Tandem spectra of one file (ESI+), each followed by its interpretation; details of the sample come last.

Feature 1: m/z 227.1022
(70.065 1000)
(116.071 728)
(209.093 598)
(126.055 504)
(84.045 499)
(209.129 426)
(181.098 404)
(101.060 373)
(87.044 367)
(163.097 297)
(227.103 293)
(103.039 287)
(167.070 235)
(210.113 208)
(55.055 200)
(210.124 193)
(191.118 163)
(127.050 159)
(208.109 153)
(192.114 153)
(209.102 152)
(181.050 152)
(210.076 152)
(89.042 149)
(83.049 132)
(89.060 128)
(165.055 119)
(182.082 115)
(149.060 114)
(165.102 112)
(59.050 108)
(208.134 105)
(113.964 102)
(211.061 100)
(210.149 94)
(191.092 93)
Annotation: Likely formula C10H14N2O4 ([M+H]+, ion C10H15N2O4+). RT 0.6 min.
Peak formulas, by exact mass: 55.055 C4H7+ (C6H8N2O4 lost); 59.050 C3H7O+ (C7H8N2O3 lost); 70.065 C4H8N+ (C6H7NO4 lost); 83.049 C5H7O+ (C5H8N2O3 lost); 84.045 C4H6NO+ (C6H9NO3 lost); 87.044 C4H7O2+ (C6H8N2O2 lost); 89.060 C4H9O2+ (C6H6N2O2 lost); 101.060 C5H9O2+ (C5H6N2O2 lost); 103.039 C4H7O3+ (C6H8N2O lost); 116.071 C5H10NO2+ (C5H5NO2 lost); 126.055 C6H8NO2+ (C4H7NO2 lost); 127.050 C5H7N2O2+ (C5H8O2 lost); 149.060 C9H9O2+ (CH6N2O2 lost); 165.055 C9H9O3+ (CH6N2O lost); 165.102 C9H13N2O+ (CH2O3 lost); 167.070 C9H11O3+ (CH4N2O lost); 181.050 C9H9O4+ (CH6N2 lost); 181.098 C9H13N2O2+ (CH2O2 lost); 182.082 C9H12NO3+ (CH3NO lost); 209.093 C10H13N2O3+ (H2O lost); 210.076 C10H12NO4+ (NH3 lost); 227.103 C10H15N2O4+ (precursor)

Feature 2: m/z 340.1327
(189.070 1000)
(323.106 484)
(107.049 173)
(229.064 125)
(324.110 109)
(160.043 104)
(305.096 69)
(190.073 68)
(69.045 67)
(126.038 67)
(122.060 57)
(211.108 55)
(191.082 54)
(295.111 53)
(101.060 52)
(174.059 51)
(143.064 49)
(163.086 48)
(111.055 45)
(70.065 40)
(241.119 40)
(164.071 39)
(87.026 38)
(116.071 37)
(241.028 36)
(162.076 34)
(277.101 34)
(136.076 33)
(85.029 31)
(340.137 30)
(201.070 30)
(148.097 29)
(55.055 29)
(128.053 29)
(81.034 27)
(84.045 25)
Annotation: Composition C15H22N3O4S+; not identified further. RT 0.6 min.
Peak formulas, by exact mass: 69.045 C3H5N2+; 101.060 C5H9O2+; 107.049 C7H7O+; 111.055 C5H7N2O+; 122.060 C7H8NO+; 126.038 C6H8NS+; 143.064 C6H11N2S+ (C9H11NO4 lost); 160.043 C6H10NO2S+ (C9H12N2O2 lost); 163.086 C9H11N2O+ (C6H11NO3S lost); 174.059 C7H12NO2S+ (C8H10N2O2 lost); 189.070 C7H13N2O2S+ (C8H9NO2 lost); 191.082 C10H11N2O2+ (C5H11NO2S lost); 211.108 C10H15N2O3+ (C5H7NOS lost); 229.064 C9H13N2O3S+ (C6H9NO lost); 295.111 C14H19N2O3S+ (CH3NO lost); 305.096 C15H17N2O3S+ (H2O + NH3 lost); 323.106 C15H19N2O4S+ (NH3 lost)

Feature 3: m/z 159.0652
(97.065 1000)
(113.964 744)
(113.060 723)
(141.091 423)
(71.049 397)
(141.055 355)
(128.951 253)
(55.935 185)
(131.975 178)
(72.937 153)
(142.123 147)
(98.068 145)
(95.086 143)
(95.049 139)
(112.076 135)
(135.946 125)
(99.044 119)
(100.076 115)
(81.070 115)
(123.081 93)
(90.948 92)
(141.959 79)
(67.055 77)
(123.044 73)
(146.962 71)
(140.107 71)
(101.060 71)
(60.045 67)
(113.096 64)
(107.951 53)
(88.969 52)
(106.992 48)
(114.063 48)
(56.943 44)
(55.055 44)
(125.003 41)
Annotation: Likely formula C7H10O4 ([M+H]+, ion C7H11O4+). RT 0.8 min.
Peak formulas, by exact mass: 55.055 C4H7+ (C3H4O4 lost); 67.055 C5H7+ (C2H4O4 lost); 71.049 C4H7O+ (C3H4O3 lost); 81.070 C6H9+ (CH2O4 lost); 95.049 C6H7O+ (CH2O2 + H2O lost); 97.065 C6H9O+ (CH2O3 lost); 99.044 C5H7O2+ (C2H4O2 lost); 101.060 C5H9O2+ (C2H2O2 lost); 113.060 C6H9O2+ (CH2O2 lost); 123.044 C7H7O2+ (2 H2O lost); 141.055 C7H9O3+ (H2O lost)

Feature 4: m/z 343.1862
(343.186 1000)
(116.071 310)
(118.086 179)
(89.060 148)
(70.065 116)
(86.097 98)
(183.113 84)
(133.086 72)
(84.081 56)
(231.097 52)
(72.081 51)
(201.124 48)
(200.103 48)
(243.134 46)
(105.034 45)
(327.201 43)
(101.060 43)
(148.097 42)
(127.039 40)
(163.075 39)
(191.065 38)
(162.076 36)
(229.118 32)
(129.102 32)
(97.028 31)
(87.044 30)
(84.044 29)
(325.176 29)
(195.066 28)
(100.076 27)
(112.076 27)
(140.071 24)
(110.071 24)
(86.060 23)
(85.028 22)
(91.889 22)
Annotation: Level 4: C16H26N2O6 | [M+H]+. RT 0.8 min.
Peak formulas, by exact mass: 70.065 C4H8N+; 72.081 C4H10N+; 84.044 C4H6NO+; 84.081 C5H10N+; 85.028 C4H5O2+; 86.060 C4H8NO+; 86.097 C5H12N+; 87.044 C4H7O2+; 89.060 C4H9O2+; 97.028 C5H5O2+; 100.076 C5H10NO+; 101.060 C5H9O2+; 105.034 C7H5O+; 112.076 C6H10NO+; 116.071 C5H10NO2+; 118.086 C5H12NO2+; 127.039 C6H7O3+; 129.102 C6H13N2O+; 133.086 C6H13O3+; 140.071 C7H10NO2+; 148.097 C6H14NO3+ (C10H13NO3 lost); 162.076 C6H12NO4+ (C10H15NO2 lost); 163.075 C10H11O2+ (C6H16N2O4 lost); 183.113 C9H15N2O2+ (C7H12O4 lost); 195.066 C10H11O4+ (C6H16N2O2 lost); 201.124 C9H17N2O3+ (C7H10O3 lost); 229.118 C10H17N2O4+ (C6H10O2 lost); 231.097 C9H15N2O5+ (C7H12O lost); 243.134 C11H19N2O4+ (C5H8O2 lost); 325.176 C16H25N2O5+ (H2O lost); 343.186 C16H27N2O6+ (precursor)

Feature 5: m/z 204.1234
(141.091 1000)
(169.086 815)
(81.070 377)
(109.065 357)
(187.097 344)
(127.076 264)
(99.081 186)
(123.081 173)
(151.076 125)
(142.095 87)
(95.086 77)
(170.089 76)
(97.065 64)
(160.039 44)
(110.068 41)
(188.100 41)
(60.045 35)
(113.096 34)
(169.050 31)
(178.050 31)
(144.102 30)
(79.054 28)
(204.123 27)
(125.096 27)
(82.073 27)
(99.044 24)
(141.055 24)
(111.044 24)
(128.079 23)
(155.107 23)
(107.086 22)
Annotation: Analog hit: gamma-Octanolactone | CCCCC1CCC(=O)O1 | [M+NH4]+ | delta +43.9898 | +CO2. That gives C9H14O4 ([M+NH4]+). The link is tentative. RT 0.8 min.
Peak formulas, by exact mass: 79.054 C6H7+ (C3H11NO4 lost); 81.070 C6H9+ (C3H9NO4 lost); 99.044 C5H7O2+ (C4H11NO2 lost); 107.086 C8H11+ (CH7NO4 lost); 111.044 C6H7O2+ (C3H11NO2 lost); 125.096 C8H13O+ (CH5NO3 lost); 127.076 C7H11O2+ (C2H7NO2 lost); 141.091 C8H13O2+ (CH5NO2 lost); 151.076 C9H11O2+ (2 H2O + NH3 lost); 169.086 C9H13O3+ (H2O + NH3 lost); 187.097 C9H15O4+ (NH3 lost); 204.123 C9H18NO4+ (precursor)

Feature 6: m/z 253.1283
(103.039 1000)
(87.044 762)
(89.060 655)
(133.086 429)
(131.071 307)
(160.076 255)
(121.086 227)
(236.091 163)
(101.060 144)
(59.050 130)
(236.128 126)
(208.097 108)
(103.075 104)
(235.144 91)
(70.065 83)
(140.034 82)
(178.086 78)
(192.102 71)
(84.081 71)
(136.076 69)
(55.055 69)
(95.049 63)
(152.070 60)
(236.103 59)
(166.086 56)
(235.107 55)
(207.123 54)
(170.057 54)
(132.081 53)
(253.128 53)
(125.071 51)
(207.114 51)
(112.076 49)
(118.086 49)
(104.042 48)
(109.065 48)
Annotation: Likely formula C10H20O7 ([M+H]+, ion C10H21O7+). RT 1.0 min.
Peak formulas, by exact mass: 55.055 C4H7+ (C6H14O7 lost); 59.050 C3H7O+ (C7H14O6 lost); 87.044 C4H7O2+ (C6H14O5 lost); 89.060 C4H9O2+ (C6H12O5 lost); 95.049 C6H7O+ (C4H14O6 lost); 101.060 C5H9O2+ (C5H12O5 lost); 103.039 C4H7O3+ (C6H14O4 lost); 103.075 C5H11O2+ (C5H10O5 lost); 109.065 C7H9O+ (C3H12O6 lost); 121.086 C5H13O3+ (C5H8O4 lost); 131.071 C6H11O3+ (C4H10O4 lost); 133.086 C6H13O3+ (C4H8O4 lost); 207.123 C9H19O5+ (CH2O2 lost); 253.128 C10H21O7+ (precursor)

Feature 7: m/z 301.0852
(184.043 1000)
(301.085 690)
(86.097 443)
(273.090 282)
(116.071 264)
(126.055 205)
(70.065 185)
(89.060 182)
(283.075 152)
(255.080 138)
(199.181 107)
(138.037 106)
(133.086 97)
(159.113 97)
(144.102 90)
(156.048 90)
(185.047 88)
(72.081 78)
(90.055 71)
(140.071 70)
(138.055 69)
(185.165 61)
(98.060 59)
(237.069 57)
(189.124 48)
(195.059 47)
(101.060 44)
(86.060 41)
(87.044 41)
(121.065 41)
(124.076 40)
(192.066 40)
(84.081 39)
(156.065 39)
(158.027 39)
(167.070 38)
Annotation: Likely formula C12H16N2O5S ([M+H]+, ion C12H17N2O5S+). RT 1.0 min.
Peak formulas, by exact mass: 70.065 C4H8N+; 72.081 C4H10N+; 86.060 C4H8NO+; 86.097 C5H12N+; 87.044 C4H7O2+; 89.060 C4H9O2+; 90.055 C3H8NO2+; 98.060 C5H8NO+; 101.060 C5H9O2+; 116.071 C5H10NO2+ (C7H7NO3S lost); 121.065 C8H9O+ (C4H8N2O4S lost); 124.076 C7H10NO+ (C5H7NO4S lost); 126.055 C6H8NO2+ (C6H9NO3S lost); 133.086 C6H13O3+ (C6H4N2O2S lost); 138.037 C7H8NS+ (C5H9NO5 lost); 138.055 C7H8NO2+ (C5H9NO3S lost); 140.071 C7H10NO2+ (C5H7NO3S lost); 144.102 C7H14NO2+ (C5H3NO3S lost); 156.048 C7H10NOS+ (C5H7NO4 lost); 184.043 C8H10NO2S+ (C4H7NO3 lost); 195.059 C9H11N2OS+ (C3H6O4 lost); 237.069 C11H13N2O2S+ (CH2O2 + H2O lost); 255.080 C11H15N2O3S+ (CH2O2 lost); 273.090 C11H17N2O4S+ (CO lost); 283.075 C12H15N2O4S+ (H2O lost); 301.085 C12H17N2O5S+ (precursor)

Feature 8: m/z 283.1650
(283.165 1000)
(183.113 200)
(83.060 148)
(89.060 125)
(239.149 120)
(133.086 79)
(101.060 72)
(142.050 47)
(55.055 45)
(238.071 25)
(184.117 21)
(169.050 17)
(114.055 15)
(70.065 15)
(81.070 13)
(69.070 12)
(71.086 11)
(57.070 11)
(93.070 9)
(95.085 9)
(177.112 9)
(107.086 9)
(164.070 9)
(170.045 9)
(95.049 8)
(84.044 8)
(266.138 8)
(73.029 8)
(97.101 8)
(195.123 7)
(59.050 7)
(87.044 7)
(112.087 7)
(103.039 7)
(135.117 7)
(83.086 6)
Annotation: Ion formula probably C14H23N2O4+. Another ion of the same compound would help confirm this. RT 1.0 min.
Peak formulas, by exact mass: 55.055 C4H7+; 57.070 C4H9+; 69.070 C5H9+; 70.065 C4H8N+; 71.086 C5H11+; 81.070 C6H9+; 83.060 C4H7N2+; 84.044 C4H6NO+ (C10H17NO3 lost); 93.070 C7H9+ (C7H14N2O4 lost); 95.049 C6H7O+ (C8H16N2O3 lost); 95.085 C7H11+ (C7H12N2O4 lost); 101.060 C5H9O2+ (C9H14N2O2 lost); 107.086 C8H11+ (C6H12N2O4 lost); 114.055 C5H8NO2+ (C9H15NO2 lost); 142.050 C6H8NO3+ (C8H15NO lost); 164.070 C9H10NO2+ (C5H13NO2 lost); 169.050 C8H9O4+ (C6H14N2 lost); 170.045 C7H8NO4+ (C7H15N lost); 183.113 C9H15N2O2+ (C5H8O2 lost); 283.165 C14H23N2O4+ (precursor)

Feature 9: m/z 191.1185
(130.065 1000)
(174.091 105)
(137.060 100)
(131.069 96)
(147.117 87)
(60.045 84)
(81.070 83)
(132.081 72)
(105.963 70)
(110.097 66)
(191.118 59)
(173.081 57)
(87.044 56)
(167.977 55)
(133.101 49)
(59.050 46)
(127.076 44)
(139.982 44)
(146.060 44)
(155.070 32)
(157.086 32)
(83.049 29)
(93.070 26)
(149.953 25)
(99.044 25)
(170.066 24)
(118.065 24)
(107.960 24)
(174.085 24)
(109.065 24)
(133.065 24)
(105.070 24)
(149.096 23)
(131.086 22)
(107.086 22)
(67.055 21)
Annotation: Composition C11H15N2O+; not identified further. RT 1.3 min.
Peak formulas, by exact mass: 59.050 C3H7O+ (C8H8N2 lost); 60.045 C2H6NO+ (C9H9N lost); 81.070 C6H9+ (C5H6N2O lost); 110.097 C7H12N+ (C4H3NO lost); 130.065 C9H8N+ (C2H7NO lost); 132.081 C9H10N+ (C2H5NO lost); 133.101 C10H13+ (CH2N2O lost); 146.060 C9H8NO+ (C2H7N lost); 174.091 C11H12NO+ (NH3 lost); 191.118 C11H15N2O+ (precursor)

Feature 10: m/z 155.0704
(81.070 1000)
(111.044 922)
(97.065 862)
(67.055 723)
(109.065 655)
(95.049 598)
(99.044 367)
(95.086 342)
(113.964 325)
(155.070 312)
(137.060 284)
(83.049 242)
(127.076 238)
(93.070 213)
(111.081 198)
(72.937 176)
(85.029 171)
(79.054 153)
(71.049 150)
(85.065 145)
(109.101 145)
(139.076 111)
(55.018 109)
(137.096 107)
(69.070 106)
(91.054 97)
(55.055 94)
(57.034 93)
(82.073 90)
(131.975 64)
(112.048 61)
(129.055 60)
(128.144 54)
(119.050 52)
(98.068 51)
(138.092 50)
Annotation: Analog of 2-(hydroxymethyl)benzoic acid (O=C(O)c1ccccc1CO); mass difference +2.0157, +H2. Likely C8H10O3, observed as [M+H]+. Treat the relationship as a lead only. RT 1.3 min.
Peak formulas, by exact mass: 55.018 C3H3O+ (C5H8O2 lost); 55.055 C4H7+ (C4H4O3 lost); 57.034 C3H5O+ (C5H6O2 lost); 67.055 C5H7+ (C3H4O3 lost); 69.070 C5H9+ (C3H2O3 lost); 71.049 C4H7O+ (C4H4O2 lost); 79.054 C6H7+ (C2H4O3 lost); 81.070 C6H9+ (C2H2O3 lost); 83.049 C5H7O+ (C3H4O2 lost); 85.029 C4H5O2+ (C4H6O lost); 85.065 C5H9O+ (C3H2O2 lost); 91.054 C7H7+ (CH2O2 + H2O lost); 93.070 C7H9+ (CH2O3 lost); 95.049 C6H7O+ (C2H4O2 lost); 97.065 C6H9O+ (C2H2O2 lost); 99.044 C5H7O2+ (C3H4O lost); 109.065 C7H9O+ (CH2O2 lost); 111.044 C6H7O2+ (C2H4O lost); 111.081 C7H11O+ (CO2 lost); 127.076 C7H11O2+ (CO lost); 137.060 C8H9O2+ (H2O lost); 155.070 C8H11O3+ (precursor)

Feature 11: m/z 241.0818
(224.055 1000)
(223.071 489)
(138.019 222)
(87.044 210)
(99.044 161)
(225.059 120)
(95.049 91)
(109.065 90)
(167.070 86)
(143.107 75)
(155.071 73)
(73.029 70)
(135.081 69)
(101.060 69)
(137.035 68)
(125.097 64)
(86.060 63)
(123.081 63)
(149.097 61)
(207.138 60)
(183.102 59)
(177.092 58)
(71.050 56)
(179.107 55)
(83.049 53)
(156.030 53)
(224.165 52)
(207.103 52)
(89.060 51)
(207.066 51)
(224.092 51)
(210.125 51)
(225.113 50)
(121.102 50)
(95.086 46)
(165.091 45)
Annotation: Composition C10H13N2O5+; not identified further. RT 1.6 min.
Peak formulas, by exact mass: 71.050 C4H7O+ (C6H6N2O4 lost); 73.029 C3H5O2+ (C7H8N2O3 lost); 83.049 C5H7O+ (C5H6N2O4 lost); 86.060 C4H8NO+ (C6H5NO4 lost); 87.044 C4H7O2+ (C6H6N2O3 lost); 89.060 C4H9O2+ (C6H4N2O3 lost); 95.049 C6H7O+ (C4H6N2O4 lost); 95.086 C7H11+ (C3H2N2O5 lost); 99.044 C5H7O2+ (C5H6N2O3 lost); 101.060 C5H9O2+ (C5H4N2O3 lost); 109.065 C7H9O+ (C3H4N2O4 lost); 121.102 C9H13+ (CN2O5 lost); 123.081 C8H11O+ (C2H2N2O4 lost); 125.097 C8H13O+ (C2N2O4 lost); 135.081 C9H11O+ (CH2N2O4 lost); 137.035 C6H5N2O2+ (C4H8O3 lost); 138.019 C6H4NO3+ (C4H9NO2 lost); 155.071 C8H11O3+ (C2H2N2O2 lost); 156.030 C6H6NO4+ (C4H7NO lost); 167.070 C9H11O3+ (CH2N2O2 lost); 223.071 C10H11N2O4+ (H2O lost); 224.055 C10H10NO5+ (NH3 lost)

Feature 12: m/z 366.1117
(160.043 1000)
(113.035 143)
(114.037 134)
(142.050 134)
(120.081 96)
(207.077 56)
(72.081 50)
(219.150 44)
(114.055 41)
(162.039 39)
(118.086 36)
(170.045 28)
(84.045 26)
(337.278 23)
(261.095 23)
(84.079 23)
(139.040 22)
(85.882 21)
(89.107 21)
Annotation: Likely formula C16H19N3O5S ([M+H]+, ion C16H20N3O5S+). RT 1.7 min.
Peak formulas, by exact mass: 72.081 C4H10N+; 113.035 C4H5N2O2+; 114.037 C5H8NS+; 114.055 C5H8NO2+; 120.081 C8H10N+; 142.050 C6H8NO3+; 160.043 C6H10NO2S+; 207.077 C10H11N2O3+ (C6H9NO2S lost); 219.150 C13H19N2O+ (C3HNO4S lost)
Ranked candidates for C16H19N3O5S [M+H]+: amoxicillin diketopiperazine, CC1(C)SC(C2NC(=O)C(c3ccc(O)cc3)NC2=O)NC1C(=O)O 0.18; not listed 0.82

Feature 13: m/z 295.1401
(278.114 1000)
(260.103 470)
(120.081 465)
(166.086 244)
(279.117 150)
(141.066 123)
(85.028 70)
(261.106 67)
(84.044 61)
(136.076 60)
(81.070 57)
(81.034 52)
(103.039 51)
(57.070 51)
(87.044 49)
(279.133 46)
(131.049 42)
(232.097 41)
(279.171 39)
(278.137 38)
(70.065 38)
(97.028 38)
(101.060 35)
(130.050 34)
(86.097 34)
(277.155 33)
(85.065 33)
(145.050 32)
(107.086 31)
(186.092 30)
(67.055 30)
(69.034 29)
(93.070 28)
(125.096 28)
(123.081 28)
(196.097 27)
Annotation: Best formula C13H18N4O4 as [M+H]+; not identified further. RT 1.7 min.
Peak formulas, by exact mass: 57.070 C4H9+; 81.034 C5H5O+; 81.070 C6H9+; 84.044 C4H6NO+; 85.028 C4H5O2+; 87.044 C4H7O2+; 103.039 C4H7O3+ (C9H12N4O lost); 120.081 C8H10N+ (C5H9N3O4 lost); 131.049 C9H7O+ (C4H12N4O3 lost); 136.076 C8H10NO+ (C5H9N3O3 lost); 141.066 C6H9N2O2+ (C7H10N2O2 lost); 166.086 C9H12NO2+ (C4H7N3O2 lost); 260.103 C13H14N3O3+ (H2O + NH3 lost); 278.114 C13H16N3O4+ (NH3 lost)

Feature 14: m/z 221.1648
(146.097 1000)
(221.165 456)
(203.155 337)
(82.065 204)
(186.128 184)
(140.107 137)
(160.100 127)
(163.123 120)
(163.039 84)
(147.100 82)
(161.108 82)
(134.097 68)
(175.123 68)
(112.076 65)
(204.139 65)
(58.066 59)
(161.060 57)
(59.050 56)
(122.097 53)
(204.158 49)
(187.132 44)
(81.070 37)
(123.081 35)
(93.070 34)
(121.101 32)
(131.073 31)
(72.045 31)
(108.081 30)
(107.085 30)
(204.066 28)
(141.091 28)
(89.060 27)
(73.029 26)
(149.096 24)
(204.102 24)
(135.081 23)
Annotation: Likely formula C13H20N2O ([M+H]+, ion C13H21N2O+). RT 1.9 min.
Peak formulas, by exact mass: 58.066 C3H8N+ (C10H13NO lost); 59.050 C3H7O+ (C10H14N2 lost); 82.065 C5H8N+ (C8H13NO lost); 112.076 C6H10NO+ (C7H11N lost); 122.097 C8H12N+ (C5H9NO lost); 134.097 C9H12N+ (C4H9NO lost); 140.107 C8H14NO+ (C5H7N lost); 146.097 C10H12N+ (C3H9NO lost); 160.100 C10H12N2+•; 161.108 C10H13N2+ (C3H8O lost); 163.123 C10H15N2+ (C3H6O lost); 175.123 C11H15N2+ (C2H6O lost); 186.128 C13H16N+ (H2O + NH3 lost); 203.155 C13H19N2+ (H2O lost); 204.139 C13H18NO+ (NH3 lost); 221.165 C13H21N2O+ (precursor)

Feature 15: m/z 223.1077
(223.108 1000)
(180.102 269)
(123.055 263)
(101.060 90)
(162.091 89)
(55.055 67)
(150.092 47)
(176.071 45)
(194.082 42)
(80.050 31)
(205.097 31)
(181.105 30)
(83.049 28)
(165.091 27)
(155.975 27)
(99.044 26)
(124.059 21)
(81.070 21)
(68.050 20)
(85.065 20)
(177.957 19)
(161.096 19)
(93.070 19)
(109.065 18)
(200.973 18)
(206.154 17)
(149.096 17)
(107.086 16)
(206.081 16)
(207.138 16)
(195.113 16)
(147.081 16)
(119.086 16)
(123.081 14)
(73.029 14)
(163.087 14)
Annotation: Composition C11H15N2O3+; not identified further. RT 2.0 min.
Peak formulas, by exact mass: 55.055 C4H7+ (C7H8N2O3 lost); 68.050 C4H6N+ (C7H9NO3 lost); 73.029 C3H5O2+ (C8H10N2O lost); 80.050 C5H6N+ (C6H9NO3 lost); 81.070 C6H9+ (C5H6N2O3 lost); 83.049 C5H7O+ (C6H8N2O2 lost); 85.065 C5H9O+ (C6H6N2O2 lost); 93.070 C7H9+ (C4H6N2O3 lost); 99.044 C5H7O2+ (C6H8N2O lost); 101.060 C5H9O2+ (C6H6N2O lost); 107.086 C8H11+ (C3H4N2O3 lost); 109.065 C7H9O+ (C4H6N2O2 lost); 119.086 C9H11+ (C2H4N2O3 lost); 123.055 C6H7N2O+ (C5H8O2 lost); 123.081 C8H11O+ (C3H4N2O2 lost); 147.081 C10H11O+ (CH4N2O2 lost); 149.096 C10H13O+ (CH2N2O2 lost); 150.092 C9H12NO+ (C2H3NO2 lost); 162.091 C10H12NO+ (CH3NO2 lost); 163.087 C9H11N2O+ (C2H4O2 lost); 165.091 C10H13O2+ (CH2N2O lost); 176.071 C10H10NO2+ (CH5NO lost); 180.102 C10H14NO2+ (HNCO lost); 194.082 C10H12NO3+ (CH3N lost); 195.113 C10H15N2O2+ (CO lost); 205.097 C11H13N2O2+ (H2O lost); 206.081 C11H12NO3+ (NH3 lost); 223.108 C11H15N2O3+ (precursor)

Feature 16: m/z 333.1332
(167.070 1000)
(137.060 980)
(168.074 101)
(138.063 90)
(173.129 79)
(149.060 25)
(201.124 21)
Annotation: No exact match. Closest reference: Epiafzelechin Trimethyl Ether, COc1ccc(C2Oc3cc(OC)cc(OC)c3CC2O)cc1 ([M+H]+ 317.1384), shifted by +15.9949 (+O). Ion C18H21O6+, neutral C18H20O6. The link is tentative. RT 2.1 min.
Peak formulas, by exact mass: 137.060 C8H9O2+ (C10H12O4 lost); 167.070 C9H11O3+ (C9H10O3 lost)

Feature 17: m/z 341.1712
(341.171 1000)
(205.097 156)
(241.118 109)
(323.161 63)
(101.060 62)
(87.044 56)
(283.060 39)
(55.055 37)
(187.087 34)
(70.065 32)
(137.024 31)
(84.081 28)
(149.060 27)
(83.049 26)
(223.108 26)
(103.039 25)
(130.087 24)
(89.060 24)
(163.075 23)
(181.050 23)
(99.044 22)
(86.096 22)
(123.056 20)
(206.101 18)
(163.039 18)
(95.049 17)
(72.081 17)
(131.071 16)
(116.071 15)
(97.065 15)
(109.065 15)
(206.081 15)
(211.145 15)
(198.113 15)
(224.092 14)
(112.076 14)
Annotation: Likely formula C16H24N2O6 ([M+H]+, ion C16H25N2O6+). RT 2.2 min.
Peak formulas, by exact mass: 55.055 C4H7+; 70.065 C4H8N+; 72.081 C4H10N+; 83.049 C5H7O+; 84.081 C5H10N+; 86.096 C5H12N+; 87.044 C4H7O2+; 89.060 C4H9O2+; 95.049 C6H7O+; 97.065 C6H9O+; 99.044 C5H7O2+; 101.060 C5H9O2+; 103.039 C4H7O3+; 109.065 C7H9O+; 112.076 C6H10NO+; 116.071 C5H10NO2+; 123.056 C6H7N2O+; 130.087 C6H12NO2+; 131.071 C6H11O3+; 137.024 C7H5O3+; 149.060 C9H9O2+ (C7H16N2O4 lost); 163.039 C9H7O3+ (C7H18N2O3 lost); 163.075 C10H11O2+ (C6H14N2O4 lost); 181.050 C9H9O4+ (C7H16N2O2 lost); 187.087 C11H11N2O+ (C5H14O5 lost); 198.113 C10H16NO3+ (C6H9NO3 lost); 205.097 C11H13N2O2+ (C5H12O4 lost); 206.081 C11H12NO3+ (C5H13NO3 lost); 211.145 C11H19N2O2+ (C5H6O4 lost); 223.108 C11H15N2O3+ (C5H10O3 lost); 224.092 C11H14NO4+ (C5H11NO2 lost); 241.118 C11H17N2O4+ (C5H8O2 lost); 323.161 C16H23N2O5+ (H2O lost); 341.171 C16H25N2O6+ (precursor)

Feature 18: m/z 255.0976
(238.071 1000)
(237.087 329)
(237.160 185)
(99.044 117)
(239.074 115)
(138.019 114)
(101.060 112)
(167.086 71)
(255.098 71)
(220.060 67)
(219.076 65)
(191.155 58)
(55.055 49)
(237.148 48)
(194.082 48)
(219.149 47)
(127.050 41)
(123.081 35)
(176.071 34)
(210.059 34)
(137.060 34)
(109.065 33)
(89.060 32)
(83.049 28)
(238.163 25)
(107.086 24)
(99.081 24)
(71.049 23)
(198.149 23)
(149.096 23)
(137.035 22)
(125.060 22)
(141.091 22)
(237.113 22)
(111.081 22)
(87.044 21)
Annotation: Composition C11H15N2O5+; not identified further. RT 2.3 min.
Peak formulas, by exact mass: 55.055 C4H7+; 99.044 C5H7O2+ (C6H8N2O3 lost); 101.060 C5H9O2+ (C6H6N2O3 lost); 127.050 C5H7N2O2+ (C6H8O3 lost); 138.019 C6H4NO3+ (C5H11NO2 lost); 194.082 C10H12NO3+ (CH3NO2 lost); 219.076 C11H11N2O3+ (2 H2O lost); 220.060 C11H10NO4+ (H2O + NH3 lost); 237.087 C11H13N2O4+ (H2O lost); 238.071 C11H12NO5+ (NH3 lost); 255.098 C11H15N2O5+ (precursor)

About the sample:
Organism: Homo sapiens
Acquired on: Q Exactive
Study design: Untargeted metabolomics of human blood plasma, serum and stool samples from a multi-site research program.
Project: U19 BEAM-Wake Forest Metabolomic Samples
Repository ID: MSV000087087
